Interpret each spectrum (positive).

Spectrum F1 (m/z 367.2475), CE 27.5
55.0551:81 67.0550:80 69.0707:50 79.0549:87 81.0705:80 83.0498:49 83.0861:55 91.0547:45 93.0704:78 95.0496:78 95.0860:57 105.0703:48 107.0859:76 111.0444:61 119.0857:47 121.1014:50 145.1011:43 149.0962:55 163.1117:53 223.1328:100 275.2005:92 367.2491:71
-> The ion is C21H35O5+. (p = 0.99).
Peaks: 55.0551 C4H7+ | 67.0550 C5H7+ | 69.0707 C5H9+ | 79.0549 C6H7+ | 81.0705 C6H9+ | 83.0498 C5H7O+ | 83.0861 C6H11+ | 91.0547 C7H7+ | 93.0704 C7H9+ | 95.0496 C6H7O+ | 95.0860 C7H11+ | 105.0703 C8H9+ | 107.0859 C8H11+ | 111.0444 C6H7O2+ | 119.0857 C9H11+ | 121.1014 C9H13+ | 145.1011 C11H13+ | 149.0962 C10H13O+ | 163.1117 C11H15O+ | 223.1328 C13H19O3+ | 275.2005 C18H27O2+ | 367.2491 C21H35O5+ (precursor)

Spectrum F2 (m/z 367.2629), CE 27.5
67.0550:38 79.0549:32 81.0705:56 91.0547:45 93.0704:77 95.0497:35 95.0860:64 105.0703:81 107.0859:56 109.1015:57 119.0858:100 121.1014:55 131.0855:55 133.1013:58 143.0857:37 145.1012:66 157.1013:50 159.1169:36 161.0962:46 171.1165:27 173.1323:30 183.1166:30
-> The ion is C25H35O2+. Class: Prenol lipids. (p = 0.99).
Peaks: 67.0550 C5H7+ | 79.0549 C6H7+ | 81.0705 C6H9+ | 91.0547 C7H7+ | 93.0704 C7H9+ | 95.0497 C6H7O+ | 95.0860 C7H11+ | 105.0703 C8H9+ | 107.0859 C8H11+ | 109.1015 C8H13+ | 119.0858 C9H11+ | 121.1014 C9H13+ | 131.0855 C10H11+ | 133.1013 C10H13+ | 143.0857 C11H11+ | 145.1012 C11H13+ | 157.1013 C12H13+ | 159.1169 C12H15+ | 161.0962 C11H13O+ | 171.1165 C13H15+ | 173.1323 C13H17+ | 183.1166 C14H15+

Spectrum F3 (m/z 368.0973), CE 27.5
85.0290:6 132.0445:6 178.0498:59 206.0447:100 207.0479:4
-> The ion is C16H18NO9+. (p = 1.00).
Peaks: 85.0290 C4H5O2+ | 132.0445 C8H6NO+ | 178.0498 C9H8NO3+ | 206.0447 C10H8NO4+

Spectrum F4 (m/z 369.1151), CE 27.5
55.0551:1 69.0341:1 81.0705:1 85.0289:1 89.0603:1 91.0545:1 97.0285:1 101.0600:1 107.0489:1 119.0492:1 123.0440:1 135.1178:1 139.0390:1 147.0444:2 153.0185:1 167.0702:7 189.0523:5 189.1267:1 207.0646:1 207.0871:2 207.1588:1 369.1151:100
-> Likely formula C15H22O9 ([M+Na]+, ion C15H22NaO9+). (p = 0.97).
Peaks: 55.0551 C4H7+ | 69.0341 C4H5O+ | 81.0705 C6H9+ | 85.0289 C4H5O2+ | 89.0603 C4H9O2+ | 91.0545 C7H7+ | 97.0285 C5H5O2+ | 101.0600 C5H9O2+ | 107.0489 C7H7O+ | 119.0492 C8H7O+ | 123.0440 C7H7O2+ | 135.1178 C10H15+ | 139.0390 C7H7O3+ | 147.0444 C9H7O2+ | 153.0185 C7H5O4+ | 167.0702 C9H11O3+ | 189.0523 C9H10NaO3+ | 189.1267 C13H17O+ | 207.0646 C11H11O4+ | 207.0871 C8H15O6+ | 369.1151 C15H22NaO9+ (precursor)
Possible structures for C15H22O9 [M+Na]+ (probability): COc1cc(COC2OC(CO)C(O)C(O)C2O)cc(OC)c1O 0.18 | COc1cc(CCOC2OC(CO)C(O)C(O)C2O)cc(O)c1O (in silico) 0.03 | other 0.79

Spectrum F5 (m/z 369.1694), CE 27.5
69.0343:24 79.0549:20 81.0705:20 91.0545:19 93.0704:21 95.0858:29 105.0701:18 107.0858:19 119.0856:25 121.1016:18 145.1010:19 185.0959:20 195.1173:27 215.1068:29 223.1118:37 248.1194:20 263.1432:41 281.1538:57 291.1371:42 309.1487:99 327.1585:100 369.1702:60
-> The ion is C22H25O5+. (p = 0.98).
Peaks: 69.0343 C4H5O+ | 79.0549 C6H7+ | 81.0705 C6H9+ | 91.0545 C7H7+ | 93.0704 C7H9+ | 95.0858 C7H11+ | 105.0701 C8H9+ | 107.0858 C8H11+ | 119.0856 C9H11+ | 121.1016 C9H13+ | 145.1010 C11H13+ | 185.0959 C13H13O+ | 195.1173 C15H15+ | 215.1068 C14H15O2+ | 223.1118 C16H15O+ | 248.1194 C18H16O+• | 263.1432 C19H19O+ | 281.1538 C19H21O2+ | 309.1487 C20H21O3+ | 327.1585 C20H23O4+ | 369.1702 C22H25O5+ (precursor)

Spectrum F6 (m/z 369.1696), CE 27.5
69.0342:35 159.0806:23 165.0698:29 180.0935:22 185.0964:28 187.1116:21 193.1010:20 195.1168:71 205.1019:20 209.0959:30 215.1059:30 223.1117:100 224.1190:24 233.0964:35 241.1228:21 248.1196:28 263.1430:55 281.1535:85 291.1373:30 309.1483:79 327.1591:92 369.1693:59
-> The ion is C22H25O5+. (p = 0.98).
Peaks: 69.0342 C4H5O+ | 159.0806 C11H11O+ | 165.0698 C13H9+ | 180.0935 C14H12+• | 185.0964 C13H13O+ | 187.1116 C13H15O+ | 193.1010 C15H13+ | 195.1168 C15H15+ | 205.1019 C16H13+ | 209.0959 C15H13O+ | 215.1059 C14H15O2+ | 223.1117 C16H15O+ | 224.1190 C16H16O+• | 233.0964 C17H13O+ | 241.1228 C16H17O2+ | 248.1196 C18H16O+• | 263.1430 C19H19O+ | 281.1535 C19H21O2+ | 291.1373 C20H19O2+ | 309.1483 C20H21O3+ | 327.1591 C20H23O4+ | 369.1693 C22H25O5+ (precursor)

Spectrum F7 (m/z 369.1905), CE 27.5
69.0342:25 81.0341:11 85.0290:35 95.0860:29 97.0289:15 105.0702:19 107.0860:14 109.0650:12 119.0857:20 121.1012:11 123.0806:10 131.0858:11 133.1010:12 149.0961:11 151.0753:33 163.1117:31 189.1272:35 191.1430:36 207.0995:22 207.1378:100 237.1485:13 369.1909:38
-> The ion is C19H29O7+. (p = 0.99).
Peaks: 69.0342 C4H5O+ | 81.0341 C5H5O+ | 85.0290 C4H5O2+ | 95.0860 C7H11+ | 97.0289 C5H5O2+ | 105.0702 C8H9+ | 107.0860 C8H11+ | 109.0650 C7H9O+ | 119.0857 C9H11+ | 121.1012 C9H13+ | 123.0806 C8H11O+ | 131.0858 C10H11+ | 133.1010 C10H13+ | 149.0961 C10H13O+ | 151.0753 C9H11O2+ | 163.1117 C11H15O+ | 189.1272 C13H17O+ | 191.1430 C13H19O+ | 207.1378 C13H19O2+ | 237.1485 C14H21O3+ | 369.1909 C19H29O7+ (precursor)

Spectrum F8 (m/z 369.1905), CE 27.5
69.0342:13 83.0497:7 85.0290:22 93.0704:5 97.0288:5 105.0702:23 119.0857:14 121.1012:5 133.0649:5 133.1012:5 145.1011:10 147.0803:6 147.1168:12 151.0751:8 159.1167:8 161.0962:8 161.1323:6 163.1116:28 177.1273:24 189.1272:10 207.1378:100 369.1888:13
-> The ion is C19H29O7+. (p = 0.99).
Peaks: 69.0342 C4H5O+ | 83.0497 C5H7O+ | 85.0290 C4H5O2+ | 93.0704 C7H9+ | 97.0288 C5H5O2+ | 105.0702 C8H9+ | 119.0857 C9H11+ | 121.1012 C9H13+ | 133.0649 C9H9O+ | 133.1012 C10H13+ | 145.1011 C11H13+ | 147.0803 C10H11O+ | 147.1168 C11H15+ | 151.0751 C9H11O2+ | 159.1167 C12H15+ | 161.0962 C11H13O+ | 161.1323 C12H17+ | 163.1116 C11H15O+ | 177.1273 C12H17O+ | 189.1272 C13H17O+ | 207.1378 C13H19O2+ | 369.1888 C19H29O7+ (precursor)

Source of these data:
Organism listed for the study: Vernicia fordii
MS platform: Q Exactive
Data set: Reference metabolome of Vernicia fordii, several tissues, redundant spectra removed
